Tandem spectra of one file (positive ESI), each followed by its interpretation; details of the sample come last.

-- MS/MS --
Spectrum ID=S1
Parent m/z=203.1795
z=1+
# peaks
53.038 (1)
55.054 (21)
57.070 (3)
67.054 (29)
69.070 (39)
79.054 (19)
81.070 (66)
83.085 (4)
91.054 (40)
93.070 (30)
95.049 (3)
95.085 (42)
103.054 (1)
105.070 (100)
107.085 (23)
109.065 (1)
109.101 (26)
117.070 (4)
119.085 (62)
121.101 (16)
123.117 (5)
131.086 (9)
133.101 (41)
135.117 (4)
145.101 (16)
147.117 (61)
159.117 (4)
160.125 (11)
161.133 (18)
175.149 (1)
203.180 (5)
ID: Composition C15H23+; not identified further. Confidence 1.00. RT 11.6 min.
Assigned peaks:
  203.180 = C15H23+ (precursor)
  161.133 = C12H17+ loss of C3H6
  160.125 = C12H16+•
  159.117 = C12H15+ loss of C3H8
  147.117 = C11H15+ loss of C4H8
  145.101 = C11H13+ loss of C4H10
  135.117 = C10H15+ loss of C5H8
  133.101 = C10H13+ loss of C5H10
  131.086 = C10H11+ loss of C5H12
  123.117 = C9H15+ loss of C6H8
  121.101 = C9H13+ loss of C6H10
  119.085 = C9H11+ loss of C6H12
  109.101 = C8H13+ loss of C7H10
  107.085 = C8H11+ loss of C7H12
  105.070 = C8H9+ loss of C7H14
  95.085 = C7H11+
  93.070 = C7H9+
  91.054 = C7H7+
  83.085 = C6H11+
  81.070 = C6H9+
  79.054 = C6H7+
  69.070 = C5H9+
  67.054 = C5H7+
  55.054 = C4H7+

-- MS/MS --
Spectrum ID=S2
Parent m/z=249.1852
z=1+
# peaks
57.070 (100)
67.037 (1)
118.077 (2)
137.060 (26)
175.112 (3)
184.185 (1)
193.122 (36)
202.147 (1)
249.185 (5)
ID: Composition C16H25O2+; not identified further. Confidence 1.00. RT 11.8 min.
Assigned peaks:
  249.185 = C16H25O2+ (precursor)
  193.122 = C12H17O2+ loss of C4H8
  137.060 = C8H9O2+
  57.070 = C4H9+

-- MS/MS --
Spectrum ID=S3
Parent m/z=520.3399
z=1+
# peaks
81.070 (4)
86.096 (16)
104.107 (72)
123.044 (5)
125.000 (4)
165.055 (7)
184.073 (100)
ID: lysophosphatidylcholine; LPC 18:2; C26H50NO7P; [M+H]+. RT 11.8 min.
Assigned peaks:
  184.073 = C5H15NO4P+
  165.055 = C9H9O3+
  123.044 = C7H7O2+
  104.107 = C5H14NO+
  86.096 = C5H12N+
  81.070 = C6H9+

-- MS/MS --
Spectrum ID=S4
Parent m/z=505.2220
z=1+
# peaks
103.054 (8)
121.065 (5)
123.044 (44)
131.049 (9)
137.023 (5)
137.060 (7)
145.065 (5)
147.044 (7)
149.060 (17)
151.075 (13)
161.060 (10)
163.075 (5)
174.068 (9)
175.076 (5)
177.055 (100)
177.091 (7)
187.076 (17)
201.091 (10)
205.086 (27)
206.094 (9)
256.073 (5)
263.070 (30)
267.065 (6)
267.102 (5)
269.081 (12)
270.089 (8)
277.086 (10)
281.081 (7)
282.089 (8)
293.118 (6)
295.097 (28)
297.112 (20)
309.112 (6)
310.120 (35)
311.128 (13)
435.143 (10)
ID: Best ion formula, uncertain: C30H33O7+. Confidence 0.51. RT 11.8 min.
Assigned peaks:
  435.143 = C25H23O7+ loss of C5H10
  311.128 = C19H19O4+
  310.120 = C19H18O4+•
  309.112 = C19H17O4+
  297.112 = C18H17O4+
  295.097 = C18H15O4+
  281.081 = C17H13O4+
  277.086 = C18H13O3+
  269.081 = C16H13O4+
  267.102 = C17H15O3+
  267.065 = C16H11O4+
  263.070 = C17H11O3+
  205.086 = C12H13O3+
  201.091 = C13H13O2+
  187.076 = C12H11O2+
  177.091 = C11H13O2+
  177.055 = C10H9O3+
  175.076 = C11H11O2+
  163.075 = C10H11O2+
  161.060 = C10H9O2+
  151.075 = C9H11O2+
  149.060 = C9H9O2+
  147.044 = C9H7O2+
  145.065 = C10H9O+
  137.060 = C8H9O2+
  137.023 = C7H5O3+
  131.049 = C9H7O+
  123.044 = C7H7O2+
  121.065 = C8H9O+
  103.054 = C8H7+

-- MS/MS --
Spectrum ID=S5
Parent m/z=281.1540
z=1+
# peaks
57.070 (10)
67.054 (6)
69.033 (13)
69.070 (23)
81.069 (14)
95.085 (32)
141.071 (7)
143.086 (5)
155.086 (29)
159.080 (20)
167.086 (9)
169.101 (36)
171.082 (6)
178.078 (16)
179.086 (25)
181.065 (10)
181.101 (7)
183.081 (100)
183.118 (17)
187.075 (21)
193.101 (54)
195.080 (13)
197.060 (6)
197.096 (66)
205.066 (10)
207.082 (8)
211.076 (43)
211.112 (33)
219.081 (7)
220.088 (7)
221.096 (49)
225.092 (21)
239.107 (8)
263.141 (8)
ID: Composition C19H21O2+; not identified further. Confidence 0.91. RT 11.8 min.
Assigned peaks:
  239.107 = C16H15O2+ loss of C3H6
  225.092 = C15H13O2+ loss of C4H8
  221.096 = C16H13O+ loss of C3H8O
  219.081 = C16H11O+ loss of C3H10O
  211.112 = C15H15O+ loss of C4H6O
  211.076 = C14H11O2+ loss of C5H10
  197.096 = C14H13O+ loss of C5H8O
  197.060 = C13H9O2+ loss of C6H12
  195.080 = C14H11O+ loss of C5H10O
  193.101 = C15H13+ loss of C4H8O2
  187.075 = C12H11O2+ loss of C7H10
  183.118 = C14H15+ loss of C5H6O2
  183.081 = C13H11O+ loss of C6H10O
  181.101 = C14H13+
  181.065 = C13H9O+
  179.086 = C14H11+
  178.078 = C14H10+•
  169.101 = C13H13+
  167.086 = C13H11+
  159.080 = C11H11O+
  155.086 = C12H11+
  143.086 = C11H11+
  141.071 = C11H9+
  95.085 = C7H11+
  81.069 = C6H9+
  69.070 = C5H9+
  69.033 = C4H5O+
  67.054 = C5H7+
  57.070 = C4H9+

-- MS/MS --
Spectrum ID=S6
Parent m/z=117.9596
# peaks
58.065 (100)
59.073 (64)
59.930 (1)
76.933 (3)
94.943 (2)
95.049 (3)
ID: No confident match or formula. RT 11.9 min.

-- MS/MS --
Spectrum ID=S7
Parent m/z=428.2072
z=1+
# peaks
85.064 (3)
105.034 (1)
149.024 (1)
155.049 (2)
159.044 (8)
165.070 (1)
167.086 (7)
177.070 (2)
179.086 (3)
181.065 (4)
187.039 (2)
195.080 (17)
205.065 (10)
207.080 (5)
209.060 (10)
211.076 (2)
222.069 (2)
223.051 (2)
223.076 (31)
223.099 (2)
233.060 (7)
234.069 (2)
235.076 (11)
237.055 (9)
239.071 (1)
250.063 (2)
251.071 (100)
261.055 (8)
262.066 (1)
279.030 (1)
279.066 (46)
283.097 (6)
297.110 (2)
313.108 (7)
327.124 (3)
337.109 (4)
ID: Composition C24H30NO6+; not identified further. Confidence 0.91. RT 11.9 min.
Assigned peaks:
  283.097 = C17H15O4+
  251.071 = C16H11O3+
  237.055 = C15H9O3+
  235.076 = C16H11O2+
  233.060 = C16H9O2+
  223.076 = C15H11O2+
  209.060 = C14H9O2+
  207.080 = C15H11O+
  205.065 = C15H9O+
  195.080 = C14H11O+
  167.086 = C13H11+
  159.044 = C10H7O2+

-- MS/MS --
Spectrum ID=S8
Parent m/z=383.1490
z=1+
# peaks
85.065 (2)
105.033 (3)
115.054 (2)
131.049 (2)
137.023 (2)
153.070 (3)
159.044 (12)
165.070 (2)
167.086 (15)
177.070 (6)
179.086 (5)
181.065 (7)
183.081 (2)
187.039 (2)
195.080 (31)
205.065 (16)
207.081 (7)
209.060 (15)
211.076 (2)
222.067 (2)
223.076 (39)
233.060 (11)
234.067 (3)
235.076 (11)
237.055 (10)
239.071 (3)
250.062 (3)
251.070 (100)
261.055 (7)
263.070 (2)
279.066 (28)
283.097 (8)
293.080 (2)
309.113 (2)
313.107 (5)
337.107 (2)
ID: Composition C22H23O6+; not identified further. Confidence 0.93. RT 11.9 min.
Assigned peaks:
  313.107 = C18H17O5+ loss of C4H6O
  283.097 = C17H15O4+
  279.066 = C17H11O4+
  251.070 = C16H11O3+
  237.055 = C15H9O3+
  235.076 = C16H11O2+
  233.060 = C16H9O2+
  223.076 = C15H11O2+
  209.060 = C14H9O2+
  207.081 = C15H11O+
  205.065 = C15H9O+
  195.080 = C14H11O+
  181.065 = C13H9O+
  179.086 = C14H11+
  177.070 = C14H9+
  167.086 = C13H11+
  159.044 = C10H7O2+

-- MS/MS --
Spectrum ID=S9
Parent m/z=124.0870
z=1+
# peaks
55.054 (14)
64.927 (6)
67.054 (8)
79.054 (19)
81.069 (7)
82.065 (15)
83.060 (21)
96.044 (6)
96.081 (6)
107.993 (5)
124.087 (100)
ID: Composition C6H10N3+; not identified further. Confidence 1.00. RT 12.0 min.
Assigned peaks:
  124.087 = C6H10N3+ (precursor)
  83.060 = C4H7N2+ loss of C2H3N
  82.065 = C5H8N+ loss of CH2N2
  67.054 = C5H7+ loss of CH3N3
  55.054 = C4H7+ loss of C2H3N3

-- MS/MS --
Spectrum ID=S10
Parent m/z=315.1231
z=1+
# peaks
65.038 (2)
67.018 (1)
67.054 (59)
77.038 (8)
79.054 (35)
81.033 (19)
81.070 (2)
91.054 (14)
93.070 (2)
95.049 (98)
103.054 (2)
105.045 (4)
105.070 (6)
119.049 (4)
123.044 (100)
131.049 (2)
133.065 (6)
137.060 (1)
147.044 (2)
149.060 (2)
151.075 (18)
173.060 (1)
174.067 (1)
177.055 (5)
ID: C18H19O5+; most likely C18H18O5 as [M+H]+. No structure assigned. Confidence 0.93. RT 12.0 min.
Assigned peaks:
  177.055 = C10H9O3+
  151.075 = C9H11O2+
  133.065 = C9H9O+
  123.044 = C7H7O2+
  105.070 = C8H9+
  95.049 = C6H7O+
  91.054 = C7H7+
  81.033 = C5H5O+
  79.054 = C6H7+
  77.038 = C6H5+
  67.054 = C5H7+

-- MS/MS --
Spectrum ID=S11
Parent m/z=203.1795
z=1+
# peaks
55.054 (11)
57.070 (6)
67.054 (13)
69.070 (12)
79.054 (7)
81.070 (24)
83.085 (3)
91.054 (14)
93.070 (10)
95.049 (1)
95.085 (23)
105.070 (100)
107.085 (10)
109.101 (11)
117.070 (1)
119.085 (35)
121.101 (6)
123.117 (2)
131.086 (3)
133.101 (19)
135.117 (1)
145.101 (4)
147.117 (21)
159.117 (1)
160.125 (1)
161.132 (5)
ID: Composition C15H23+; not identified further. Confidence 1.00. RT 12.1 min.
Assigned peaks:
  161.132 = C12H17+ loss of C3H6
  147.117 = C11H15+ loss of C4H8
  133.101 = C10H13+ loss of C5H10
  121.101 = C9H13+ loss of C6H10
  119.085 = C9H11+ loss of C6H12
  109.101 = C8H13+ loss of C7H10
  107.085 = C8H11+ loss of C7H12
  105.070 = C8H9+ loss of C7H14
  95.085 = C7H11+
  93.070 = C7H9+
  91.054 = C7H7+
  81.070 = C6H9+
  79.054 = C6H7+
  69.070 = C5H9+
  67.054 = C5H7+
  57.070 = C4H9+
  55.054 = C4H7+

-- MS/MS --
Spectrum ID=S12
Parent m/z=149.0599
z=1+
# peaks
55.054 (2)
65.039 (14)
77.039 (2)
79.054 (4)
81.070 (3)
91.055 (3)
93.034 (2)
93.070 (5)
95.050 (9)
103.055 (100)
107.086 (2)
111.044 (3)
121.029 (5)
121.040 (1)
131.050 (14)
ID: C9H9O2+; most likely C9H8O2 as [M+H]+. No structure assigned. Confidence 0.81. RT 12.1 min.
Assigned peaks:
  131.050 = C9H7O+ loss of H2O
  121.029 = C7H5O2+ loss of C2H4
  103.055 = C8H7+ loss of CH2O2
  95.050 = C6H7O+ loss of C3H2O
  93.070 = C7H9+ loss of C2O2
  65.039 = C5H5+ loss of C4H4O2

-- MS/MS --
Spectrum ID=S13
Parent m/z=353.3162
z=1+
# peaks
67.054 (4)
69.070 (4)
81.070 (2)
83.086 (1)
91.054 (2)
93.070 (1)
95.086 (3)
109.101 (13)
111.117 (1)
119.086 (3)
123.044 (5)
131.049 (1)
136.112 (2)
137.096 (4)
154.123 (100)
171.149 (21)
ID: Composition C21H41N2O2+; not identified further. Confidence 1.00. RT 12.2 min.
Assigned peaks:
  171.149 = C9H19N2O+
  154.123 = C9H16NO+
  137.096 = C9H13O+
  123.044 = C7H7O2+
  109.101 = C8H13+
  69.070 = C5H9+

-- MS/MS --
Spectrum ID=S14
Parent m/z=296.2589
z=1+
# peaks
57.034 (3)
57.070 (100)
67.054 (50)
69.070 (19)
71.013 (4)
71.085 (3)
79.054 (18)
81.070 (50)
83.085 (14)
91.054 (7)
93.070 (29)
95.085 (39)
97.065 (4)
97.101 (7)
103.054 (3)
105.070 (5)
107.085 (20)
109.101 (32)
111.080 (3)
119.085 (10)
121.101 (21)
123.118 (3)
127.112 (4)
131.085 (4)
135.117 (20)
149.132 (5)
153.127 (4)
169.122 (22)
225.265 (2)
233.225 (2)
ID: Composition C18H34NO2+; not identified further. Confidence 0.99. RT 12.2 min.
Assigned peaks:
  169.122 = C10H17O2+
  149.132 = C11H17+
  135.117 = C10H15+
  121.101 = C9H13+
  119.085 = C9H11+
  109.101 = C8H13+
  107.085 = C8H11+
  105.070 = C8H9+
  97.101 = C7H13+
  97.065 = C6H9O+
  95.085 = C7H11+
  93.070 = C7H9+
  91.054 = C7H7+
  83.085 = C6H11+
  81.070 = C6H9+
  79.054 = C6H7+
  69.070 = C5H9+
  67.054 = C5H7+
  57.070 = C4H9+

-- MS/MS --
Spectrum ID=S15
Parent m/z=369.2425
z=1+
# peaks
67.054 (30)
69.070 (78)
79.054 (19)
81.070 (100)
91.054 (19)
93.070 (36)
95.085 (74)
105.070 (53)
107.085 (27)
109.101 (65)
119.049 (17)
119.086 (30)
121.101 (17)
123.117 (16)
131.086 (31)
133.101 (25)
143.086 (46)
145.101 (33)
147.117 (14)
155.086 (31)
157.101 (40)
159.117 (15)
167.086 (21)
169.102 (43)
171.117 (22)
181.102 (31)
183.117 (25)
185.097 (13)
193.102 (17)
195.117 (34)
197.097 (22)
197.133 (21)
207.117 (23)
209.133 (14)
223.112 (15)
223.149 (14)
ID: Composition C24H33O3+; not identified further. Confidence 0.99. RT 12.3 min.
Assigned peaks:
  223.112 = C16H15O+
  209.133 = C16H17+
  207.117 = C16H15+
  197.133 = C15H17+
  197.097 = C14H13O+
  195.117 = C15H15+
  193.102 = C15H13+
  185.097 = C13H13O+
  183.117 = C14H15+
  181.102 = C14H13+
  171.117 = C13H15+
  169.102 = C13H13+
  167.086 = C13H11+
  159.117 = C12H15+
  157.101 = C12H13+
  155.086 = C12H11+
  147.117 = C11H15+
  145.101 = C11H13+
  143.086 = C11H11+
  133.101 = C10H13+
  131.086 = C10H11+
  123.117 = C9H15+
  121.101 = C9H13+
  119.086 = C9H11+
  119.049 = C8H7O+
  109.101 = C8H13+
  107.085 = C8H11+
  105.070 = C8H9+
  95.085 = C7H11+
  93.070 = C7H9+
  91.054 = C7H7+
  81.070 = C6H9+
  79.054 = C6H7+
  69.070 = C5H9+
  67.054 = C5H7+

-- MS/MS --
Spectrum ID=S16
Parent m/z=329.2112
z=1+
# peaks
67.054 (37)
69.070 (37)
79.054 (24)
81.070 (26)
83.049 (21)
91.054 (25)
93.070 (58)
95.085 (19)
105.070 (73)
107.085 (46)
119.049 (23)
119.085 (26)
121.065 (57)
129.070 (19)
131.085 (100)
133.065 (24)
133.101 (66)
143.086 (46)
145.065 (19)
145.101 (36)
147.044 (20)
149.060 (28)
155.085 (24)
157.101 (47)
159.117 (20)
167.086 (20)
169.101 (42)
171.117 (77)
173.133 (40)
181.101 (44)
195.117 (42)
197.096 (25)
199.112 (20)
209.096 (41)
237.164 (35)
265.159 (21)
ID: Composition C21H29O3+; not identified further. Confidence 1.00. RT 12.3 min.
Assigned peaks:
  265.159 = C19H21O+ loss of C2H8O2
  237.164 = C18H21+ loss of C3H8O3
  199.112 = C14H15O+
  197.096 = C14H13O+
  195.117 = C15H15+
  181.101 = C14H13+
  173.133 = C13H17+
  171.117 = C13H15+
  169.101 = C13H13+
  167.086 = C13H11+
  159.117 = C12H15+
  157.101 = C12H13+
  155.085 = C12H11+
  149.060 = C9H9O2+
  147.044 = C9H7O2+
  145.101 = C11H13+
  145.065 = C10H9O+
  143.086 = C11H11+
  133.101 = C10H13+
  133.065 = C9H9O+
  131.085 = C10H11+
  129.070 = C10H9+
  121.065 = C8H9O+
  119.085 = C9H11+
  119.049 = C8H7O+
  107.085 = C8H11+
  105.070 = C8H9+
  95.085 = C7H11+
  93.070 = C7H9+
  91.054 = C7H7+
  83.049 = C5H7O+
  81.070 = C6H9+
  79.054 = C6H7+
  69.070 = C5H9+
  67.054 = C5H7+

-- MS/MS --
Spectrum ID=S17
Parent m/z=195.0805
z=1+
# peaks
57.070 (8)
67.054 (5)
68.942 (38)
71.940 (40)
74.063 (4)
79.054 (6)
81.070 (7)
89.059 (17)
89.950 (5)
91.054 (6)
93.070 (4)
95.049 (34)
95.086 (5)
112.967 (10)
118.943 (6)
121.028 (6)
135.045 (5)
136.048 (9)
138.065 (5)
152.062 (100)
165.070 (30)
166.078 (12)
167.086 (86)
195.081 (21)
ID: Composition C14H11O+; not identified further. Confidence 0.99. RT 12.4 min.
Assigned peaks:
  195.081 = C14H11O+ (precursor)
  167.086 = C13H11+ loss of CO
  166.078 = C13H10+•
  165.070 = C13H9+ loss of CH2O
  152.062 = C12H8+•
  95.049 = C6H7O+
  91.054 = C7H7+
  79.054 = C6H7+

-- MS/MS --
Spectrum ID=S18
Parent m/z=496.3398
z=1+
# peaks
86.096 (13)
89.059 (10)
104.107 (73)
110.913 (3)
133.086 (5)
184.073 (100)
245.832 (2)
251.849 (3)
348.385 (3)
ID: Level 3: LPC 16:0 | C24H50NO7P | [M+H]+. RT 12.4 min.
Assigned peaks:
  184.073 = C5H15NO4P+
  104.107 = C5H14NO+
  86.096 = C5H12N+

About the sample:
Species: Piper
Instrument: Orbitrap ID-X
Preparation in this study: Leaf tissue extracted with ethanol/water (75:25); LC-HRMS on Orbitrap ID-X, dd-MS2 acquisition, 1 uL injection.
Material: leaf
Extract: ethanol/water 75:25
Method: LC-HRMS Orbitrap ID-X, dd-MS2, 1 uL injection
Title: Piper Plants LC-HRMS Screening
